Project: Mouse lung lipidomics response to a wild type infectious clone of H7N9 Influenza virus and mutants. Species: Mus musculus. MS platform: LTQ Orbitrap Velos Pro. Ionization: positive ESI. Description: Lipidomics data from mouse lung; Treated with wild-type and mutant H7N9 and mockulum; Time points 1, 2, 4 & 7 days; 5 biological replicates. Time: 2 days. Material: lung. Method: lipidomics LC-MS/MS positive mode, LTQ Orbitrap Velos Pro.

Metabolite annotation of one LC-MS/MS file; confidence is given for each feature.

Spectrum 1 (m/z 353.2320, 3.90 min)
m/z 93.0700 | relInt 39 | id C7H9+
m/z 99.0807 | relInt 11 | id C6H11O+
m/z 101.0596 | relInt 50 | id C5H9O2+
m/z 111.0441 | relInt 100 | id C6H7O2+
m/z 119.0851 | relInt 15 | id C9H11+
m/z 121.1019 | relInt 8 | id C9H13+
m/z 123.1170 | relInt 13 | id C9H15+
m/z 127.0151 | relInt 8
m/z 129.0545 | relInt 35 | id C6H9O3+
m/z 133.9169 | relInt 7
m/z 157.1006 | relInt 21 | id C12H13+
m/z 173.1318 | relInt 13 | id C13H17+
m/z 181.0858 | relInt 12 | id C10H13O3+
m/z 185.0950 | relInt 12 | id C13H13O+
m/z 189.1633 | relInt 61 | id C14H21+
m/z 191.1424 | relInt 18 | id C13H19O+
m/z 203.1057 | relInt 8
m/z 207.1741 | relInt 30 | id C14H23O+
m/z 227.0470 | relInt 6
m/z 233.1529 | relInt 16 | id C15H21O2+
m/z 253.1928 | relInt 12
m/z 276.2781 | relInt 6
m/z 299.1956 | relInt 14
m/z 317.2115 | relInt 18 | id C20H29O3+ (2 H2O lost)
Ion formula probably C20H33O5+. Estimated probability 0.69.

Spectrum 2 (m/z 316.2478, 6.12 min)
m/z 95.0854 | relInt 3 | id C7H11+
m/z 115.9640 | relInt 7
m/z 137.1330 | relInt 3 | id C10H17+
m/z 140.1051 | relInt 2
m/z 144.1015 | relInt 9 | id C7H14NO2+
m/z 146.0605 | relInt 2
m/z 155.1429 | relInt 14 | id C10H19O+
m/z 173.1524 | relInt 2
m/z 231.9539 | relInt 2
m/z 257.1746 | relInt 40 | id C14H25O4+ (C3H9N lost)
m/z 274.8216 | relInt 2
m/z 316.2477 | relInt 100 | id precursor
The ion is C17H34NO4+. Estimated probability 0.99.

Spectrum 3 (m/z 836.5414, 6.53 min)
m/z 91.0542 | relInt 10 | id C7H7+
m/z 93.0701 | relInt 7 | id C7H9+
m/z 95.0856 | relInt 12 | id C7H11+
m/z 105.0697 | relInt 8 | id C8H9+
m/z 107.0855 | relInt 5 | id C8H11+
m/z 109.1011 | relInt 11 | id C8H13+
m/z 117.0694 | relInt 7 | id C9H9+
m/z 119.0854 | relInt 9 | id C9H11+
m/z 123.1170 | relInt 6 | id C9H15+
m/z 131.0853 | relInt 10 | id C10H11+
m/z 145.1010 | relInt 5 | id C11H13+
m/z 173.1312 | relInt 4
m/z 207.9975 | relInt 15
m/z 341.3044 | relInt 18 | id C21H41O3+
m/z 354.3012 | relInt 5 | id C21H40NO3+
m/z 385.2717 | relInt 7
m/z 629.5450 | relInt 4
m/z 651.5333 | relInt 100
Level 3: PS 40:6 | C46H78NO10P | [M+H]+. Only the total of carbons and double bonds is known.

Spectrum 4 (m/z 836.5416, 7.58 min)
m/z 91.0542 | relInt 9 | id C7H7+
m/z 93.0700 | relInt 9 | id C7H9+
m/z 95.0853 | relInt 12 | id C7H11+
m/z 105.0699 | relInt 7 | id C8H9+
m/z 109.1012 | relInt 8 | id C8H13+
m/z 117.0694 | relInt 7 | id C9H9+
m/z 119.0853 | relInt 8 | id C9H11+
m/z 120.9661 | relInt 4
m/z 121.1011 | relInt 6 | id C9H13+
m/z 123.1170 | relInt 6 | id C9H15+
m/z 131.0853 | relInt 9 | id C10H11+
m/z 145.1004 | relInt 7 | id C11H13+
m/z 207.9976 | relInt 23
m/z 267.2668 | relInt 4
m/z 341.3038 | relInt 26 | id C21H41O3+
m/z 354.2982 | relInt 5
m/z 385.2722 | relInt 6
m/z 651.5323 | relInt 100
PS 40:6, C46H78NO10P, [M+H]+; phosphatidylserine by its class-specific fragments. Only the total of carbons and double bonds is known.

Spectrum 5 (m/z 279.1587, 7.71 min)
m/z 95.0492 | relInt 5 | id C6H7O+
m/z 95.0855 | relInt 30 | id C7H11+
m/z 99.0804 | relInt 19 | id C6H11O+
m/z 107.0853 | relInt 9 | id C8H11+
m/z 109.1012 | relInt 18 | id C8H13+
m/z 119.0853 | relInt 12 | id C9H11+
m/z 121.0648 | relInt 4 | id C8H9O+
m/z 121.1012 | relInt 13 | id C9H13+
m/z 123.0797 | relInt 11 | id C8H11O+
m/z 123.1167 | relInt 17 | id C9H15+
m/z 133.1013 | relInt 7 | id C10H13+
m/z 135.1165 | relInt 30 | id C10H15+
m/z 137.1321 | relInt 7 | id C10H17+
m/z 139.1120 | relInt 4 | id C9H15O+
m/z 141.0907 | relInt 11 | id C8H13O2+
m/z 145.1009 | relInt 16 | id C11H13+
m/z 147.0794 | relInt 8 | id C10H11O+
m/z 149.0231 | relInt 85 | id C8H5O3+
m/z 151.1116 | relInt 99 | id C10H15O+
m/z 163.1115 | relInt 100 | id C11H15O+
m/z 163.1492 | relInt 6
m/z 165.1270 | relInt 7 | id C11H17O+
m/z 173.1323 | relInt 4 | id C13H17+
m/z 177.1263 | relInt 7 | id C12H17O+
m/z 201.0460 | relInt 9
m/z 215.1798 | relInt 6
m/z 233.1893 | relInt 19
m/z 243.1744 | relInt 8
m/z 243.2124 | relInt 4
m/z 261.1835 | relInt 28
m/z 261.2186 | relInt 10
C16H23O4+; most likely C16H22O4 as [M+H]+. No structure assigned. Estimated probability 0.96.

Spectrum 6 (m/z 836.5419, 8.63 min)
m/z 91.0543 | relInt 11 | id C7H7+
m/z 93.0697 | relInt 10 | id C7H9+
m/z 95.0854 | relInt 15 | id C7H11+
m/z 97.1010 | relInt 6 | id C7H13+
m/z 105.0697 | relInt 8 | id C8H9+
m/z 107.0854 | relInt 6 | id C8H11+
m/z 109.1011 | relInt 8 | id C8H13+
m/z 117.0696 | relInt 8 | id C9H9+
m/z 119.0854 | relInt 9 | id C9H11+
m/z 121.1008 | relInt 6 | id C9H13+
m/z 123.1165 | relInt 5 | id C9H15+
m/z 131.0853 | relInt 12 | id C10H11+
m/z 133.1007 | relInt 6 | id C10H13+
m/z 145.1010 | relInt 6 | id C11H13+
m/z 159.1170 | relInt 5 | id C12H15+
m/z 201.1628 | relInt 5 | id C15H21+
m/z 207.9973 | relInt 20
m/z 267.2672 | relInt 5 | id C18H35O+
m/z 341.3046 | relInt 21 | id C21H41O3+
m/z 354.2995 | relInt 5 | id C21H40NO3+
m/z 385.2728 | relInt 6
m/z 398.2672 | relInt 5
m/z 651.5329 | relInt 100
Fragments are those of a phosphatidylserine. Mass fits PS 40:6, C46H78NO10P, as [M+H]+. Sum composition; the individual chains are not resolved.

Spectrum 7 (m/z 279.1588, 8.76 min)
m/z 95.0855 | relInt 100 | id C7H11+
m/z 107.0854 | relInt 9 | id C8H11+
m/z 109.1010 | relInt 71 | id C8H13+
m/z 121.1010 | relInt 19 | id C9H13+
m/z 123.0808 | relInt 8 | id C8H11O+
m/z 123.1166 | relInt 59 | id C9H15+
m/z 131.0853 | relInt 8 | id C10H11+
m/z 133.1016 | relInt 9 | id C10H13+
m/z 135.1165 | relInt 15 | id C10H15+
m/z 137.0954 | relInt 7 | id C9H13O+
m/z 137.1323 | relInt 53 | id C10H17+
m/z 147.1175 | relInt 8 | id C11H15+
m/z 149.0230 | relInt 98 | id C8H5O3+
m/z 149.0960 | relInt 10 | id C10H13O+
m/z 149.1320 | relInt 12 | id C11H17+
m/z 151.1478 | relInt 27 | id C11H19+
m/z 159.1162 | relInt 9 | id C12H15+
m/z 161.1320 | relInt 8 | id C12H17+
m/z 163.1115 | relInt 10 | id C11H15O+
m/z 163.1475 | relInt 12 | id C12H19+
m/z 167.1065 | relInt 10 | id C10H15O2+
m/z 173.1321 | relInt 25 | id C13H17+
m/z 177.0542 | relInt 20 | id C10H9O3+
m/z 177.1270 | relInt 18 | id C12H17O+
m/z 181.1209 | relInt 11
m/z 187.1479 | relInt 10 | id C14H19+ (C2H4O4 lost)
m/z 191.0701 | relInt 22 | id C11H11O3+ (C5H12O lost)
m/z 191.1416 | relInt 14
m/z 195.1373 | relInt 23 | id C12H19O2+ (C4H4O2 lost)
m/z 209.1530 | relInt 25 | id C13H21O2+ (C3H2O2 lost)
m/z 223.1690 | relInt 18 | id C14H23O2+ (C2O2 lost)
m/z 243.2103 | relInt 16
m/z 247.1322 | relInt 15 | id C15H19O3+ (CH4O lost)
m/z 261.1469 | relInt 37
m/z 261.2206 | relInt 36
m/z 279.1566 | relInt 62 | id precursor
The ion is C16H23O4+. Estimated probability 1.00.

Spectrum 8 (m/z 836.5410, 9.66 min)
m/z 91.0541 | relInt 11 | id C7H7+
m/z 93.0697 | relInt 6 | id C7H9+
m/z 95.0853 | relInt 11 | id C7H11+
m/z 105.0698 | relInt 6 | id C8H9+
m/z 107.0855 | relInt 5 | id C8H11+
m/z 109.1010 | relInt 7 | id C8H13+
m/z 117.0700 | relInt 6 | id C9H9+
m/z 119.0855 | relInt 10 | id C9H11+
m/z 123.1165 | relInt 4 | id C9H15+
m/z 131.0851 | relInt 11 | id C10H11+
m/z 133.1008 | relInt 5 | id C10H13+
m/z 145.1011 | relInt 6 | id C11H13+
m/z 159.1165 | relInt 4 | id C12H15+
m/z 207.9974 | relInt 21
m/z 267.2670 | relInt 6 | id C18H35O+
m/z 341.3041 | relInt 23 | id C21H41O3+
m/z 385.2723 | relInt 5
m/z 651.5325 | relInt 100
phosphatidylserine; PS 40:6; C46H78NO10P; [M+H]+. Sum composition; the individual chains are not resolved.

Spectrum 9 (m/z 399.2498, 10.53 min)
m/z 98.9840 | relInt 12 | id H4O4P+
m/z 101.0960 | relInt 18 | id C6H13O+
m/z 111.0439 | relInt 6
m/z 124.9995 | relInt 6 | id C2H6O4P+
m/z 129.0544 | relInt 5
m/z 143.0100 | relInt 21 | id C2H8O5P+
m/z 199.0724 | relInt 100 | id C6H16O5P+
m/z 243.0985 | relInt 4 | id C8H20O6P+
m/z 299.1612 | relInt 20 | id C12H28O6P+
Tentative: Tri(butoxyethyl)phosphate (C18H39O7P, [M+H]+), CCCCOCCOP(=O)(OCCOCCCC)OCCOCCCC, or a close isomer.

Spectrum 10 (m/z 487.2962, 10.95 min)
m/z 319.1091 | relInt 20 | id C17H20O4P+
m/z 375.1717 | relInt 100 | id C21H28O4P+
m/z 431.2340 | relInt 12 | id C25H36O4P+ (C4H8 lost)
C29H44O4P+; most likely C29H43O4P as [M+H]+. No structure assigned. Likely class: Organic phosphoric acids and derivatives. Estimated probability 0.94.
Possible structures for C29H43O4P [M+H]+ (probability): 0.52 CC(C)(C)c1cc2c(c(C(C)(C)C)c1)OP(=O)(O)Oc1c(cc(C(C)(C)C)cc1C(C)(C)C)C2 | 0.04 CC(C)(C)c1ccc2c(C(C)(C)C)c1Cc1c(C(C)(C)C)ccc(c1C(C)(C)C)OP(=O)(O)O2 | 0.04 COP1(=O)Oc2c(cc(C(C)(C)C)cc2C(C)(C)C)-c2cc(C(C)(C)C)cc(C(C)(C)C)c2O1 | 0.04 CC(C)(C)c1cc2c(c(C(C)(C)C)c1)Cc1c(cc(C(C)(C)C)cc1C(C)(C)C)OP(=O)(O)O2 | 0.36 none of these

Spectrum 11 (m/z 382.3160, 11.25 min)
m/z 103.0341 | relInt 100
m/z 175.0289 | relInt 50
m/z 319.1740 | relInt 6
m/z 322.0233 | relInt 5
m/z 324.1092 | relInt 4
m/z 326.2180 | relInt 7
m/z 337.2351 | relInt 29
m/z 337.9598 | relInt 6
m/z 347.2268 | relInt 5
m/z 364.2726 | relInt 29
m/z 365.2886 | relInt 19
Unassigned.

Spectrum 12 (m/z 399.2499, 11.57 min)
m/z 98.9841 | relInt 11 | id H4O4P+
m/z 101.0961 | relInt 17 | id C6H13O+
m/z 111.0440 | relInt 6
m/z 124.9997 | relInt 6 | id C2H6O4P+
m/z 143.0102 | relInt 22 | id C2H8O5P+
m/z 199.0726 | relInt 100 | id C6H16O5P+
m/z 299.1616 | relInt 22 | id C12H28O6P+
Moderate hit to Tri(butoxyethyl)phosphate, CCCCOCCOP(=O)(OCCOCCCC)OCCOCCCC; C18H39O7P as [M+H]+. The formula is firmer than the structure.
